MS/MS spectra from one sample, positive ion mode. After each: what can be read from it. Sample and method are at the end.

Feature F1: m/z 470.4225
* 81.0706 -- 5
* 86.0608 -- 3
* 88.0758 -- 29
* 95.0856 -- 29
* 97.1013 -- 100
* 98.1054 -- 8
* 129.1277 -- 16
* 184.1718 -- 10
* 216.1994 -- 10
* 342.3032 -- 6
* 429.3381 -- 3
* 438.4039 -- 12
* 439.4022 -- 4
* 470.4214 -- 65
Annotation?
Ion formula C28H56NO4+; adduct and structure open. RT 6.7 min.
Peak assignments: 81.0706 C6H9+ | 88.0758 C4H10NO+ | 95.0856 C7H11+ | 97.1013 C7H13+ | 129.1277 C8H17O+ | 470.4214 C28H56NO4+ precursor

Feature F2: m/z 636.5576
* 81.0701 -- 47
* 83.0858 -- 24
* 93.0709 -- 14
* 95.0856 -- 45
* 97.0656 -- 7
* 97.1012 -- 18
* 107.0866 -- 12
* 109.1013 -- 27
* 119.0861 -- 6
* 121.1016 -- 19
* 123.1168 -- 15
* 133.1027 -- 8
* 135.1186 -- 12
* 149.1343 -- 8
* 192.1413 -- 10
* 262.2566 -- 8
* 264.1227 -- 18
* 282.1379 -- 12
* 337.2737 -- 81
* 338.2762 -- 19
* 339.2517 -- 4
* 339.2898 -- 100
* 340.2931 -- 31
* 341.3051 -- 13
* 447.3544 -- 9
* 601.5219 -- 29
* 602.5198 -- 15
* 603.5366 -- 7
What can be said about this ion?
diacylglycerol; DG 18:1_18:2; C39H70O5; [M+NH4]+. RT 6.8 min.
Peak assignments: 81.0701 C6H9+ | 83.0858 C6H11+ | 93.0709 C7H9+ | 95.0856 C7H11+ | 97.0656 C6H9O+ | 97.1012 C7H13+ | 109.1013 C8H13+ | 119.0861 C9H11+ | 121.1016 C9H13+ | 123.1168 C9H15+ | 337.2737 C21H37O3+ | 339.2517 C20H35O4+ | 339.2898 C21H39O3+ | 341.3051 C21H41O3+ | 601.5219 C39H69O4+ (loss of H2O + NH3)

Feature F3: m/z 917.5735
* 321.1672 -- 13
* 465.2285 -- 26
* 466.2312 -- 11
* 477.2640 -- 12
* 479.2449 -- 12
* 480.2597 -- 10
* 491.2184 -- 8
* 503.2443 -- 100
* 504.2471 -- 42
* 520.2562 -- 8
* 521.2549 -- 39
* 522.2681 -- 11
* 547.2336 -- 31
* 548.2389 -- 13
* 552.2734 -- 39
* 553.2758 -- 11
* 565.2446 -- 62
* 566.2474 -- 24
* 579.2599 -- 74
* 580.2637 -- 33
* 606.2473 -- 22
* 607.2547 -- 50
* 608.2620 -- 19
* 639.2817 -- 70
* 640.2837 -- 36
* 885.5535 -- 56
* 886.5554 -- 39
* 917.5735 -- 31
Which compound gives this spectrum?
No confident match or formula. RT 6.8 min.

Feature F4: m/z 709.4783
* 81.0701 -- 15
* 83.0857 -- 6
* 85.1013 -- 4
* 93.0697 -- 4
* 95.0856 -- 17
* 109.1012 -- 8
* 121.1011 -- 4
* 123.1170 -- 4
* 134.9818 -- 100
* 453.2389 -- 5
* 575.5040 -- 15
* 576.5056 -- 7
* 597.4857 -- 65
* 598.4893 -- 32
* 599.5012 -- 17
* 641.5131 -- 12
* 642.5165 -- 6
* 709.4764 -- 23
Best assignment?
CCCCCC=CCC=CCCCCCCCC(=O)OC(COC(=O)CCCCCCCCCCCCCCC)COP(=O)(O)OC or a close isomer (C38H71O8P, [M+Na]+). Likely class: Glycerophospholipids. RT 6.8 min.
Peak assignments: 81.0701 C6H9+ | 83.0857 C6H11+ | 85.1013 C6H13+ | 95.0856 C7H11+ | 109.1012 C8H13+ | 134.9818 CH5NaO4P+ | 453.2389 C22H39NaO6P+ | 599.5012 C37H68NaO4+ (loss of CH3O4P) | 709.4764 C38H71NaO8P+ precursor
Ranked candidates for C38H71O8P [M+Na]+: CCCCCC=CCC=CCCCCCCCC(=O)OC(COC(=O)CCCCCCCCCCCCCCC)COP(=O)(O)OC, p=0.14 | CCCCCC=CCC=CCCCCCCCCCC(=O)OC(COC(=O)CCCCCCCCCCCCC)COP(=O)(O)OC, p=0.04 | CCCCCCC=CCC=CCCCCCCCC(=O)OC(COC(=O)CCCCCCCCCCCCCC)COP(=O)(O)OC, p=0.04 | none of these, p=0.78

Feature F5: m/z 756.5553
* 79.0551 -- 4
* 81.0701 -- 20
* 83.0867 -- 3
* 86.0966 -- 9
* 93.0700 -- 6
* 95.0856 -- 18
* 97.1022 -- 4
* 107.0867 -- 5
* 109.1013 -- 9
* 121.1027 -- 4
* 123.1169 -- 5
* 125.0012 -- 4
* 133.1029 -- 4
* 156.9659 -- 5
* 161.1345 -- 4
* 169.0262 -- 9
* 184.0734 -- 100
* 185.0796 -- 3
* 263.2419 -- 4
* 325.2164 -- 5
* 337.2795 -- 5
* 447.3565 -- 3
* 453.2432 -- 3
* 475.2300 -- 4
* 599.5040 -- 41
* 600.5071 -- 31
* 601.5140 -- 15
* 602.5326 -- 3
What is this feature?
PC 34:3, C42H78NO8P, [M+H]+; phosphatidylcholine by its class-specific fragments. RT 6.9 min.
Peak assignments: 79.0551 C6H7+ | 81.0701 C6H9+ | 86.0966 C5H12N+ | 93.0700 C7H9+ | 95.0856 C7H11+ | 97.1022 C7H13+ | 109.1013 C8H13+ | 123.1169 C9H15+ | 169.0262 C4H10O5P+ | 184.0734 C5H15NO4P+ | 325.2164 C22H29O2+ | 599.5040 C39H67O4+ (loss of C3H12NO4P)

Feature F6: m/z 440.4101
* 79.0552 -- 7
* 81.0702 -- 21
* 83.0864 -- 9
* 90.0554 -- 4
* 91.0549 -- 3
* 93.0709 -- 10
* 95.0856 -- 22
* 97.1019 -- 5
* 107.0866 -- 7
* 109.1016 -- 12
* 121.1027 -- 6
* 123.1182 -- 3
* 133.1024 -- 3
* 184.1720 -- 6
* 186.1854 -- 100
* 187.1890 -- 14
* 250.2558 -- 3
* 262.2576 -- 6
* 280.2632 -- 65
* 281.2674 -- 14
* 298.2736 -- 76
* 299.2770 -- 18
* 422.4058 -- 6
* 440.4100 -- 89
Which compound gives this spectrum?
Ion formula C27H54NO3+; adduct and structure open. RT 6.9 min.
Peak assignments: 79.0552 C6H7+ | 81.0702 C6H9+ | 83.0864 C6H11+ | 90.0554 C3H8NO2+ | 95.0856 C7H11+ | 97.1019 C7H13+ | 107.0866 C8H11+ | 109.1016 C8H13+ | 186.1854 C11H24NO+ | 280.2632 C18H34NO+ (loss of C9H20O2) | 298.2736 C18H36NO2+ (loss of C9H18O) | 440.4100 C27H54NO3+ precursor

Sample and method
Organism: Zea mays with Bacillus subtilis
Acquired on: Q-Exactive
Preparation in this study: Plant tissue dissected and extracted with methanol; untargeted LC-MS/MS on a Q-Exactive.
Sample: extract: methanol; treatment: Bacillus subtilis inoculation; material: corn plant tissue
Dataset: Corn-Bacillus Interaction V
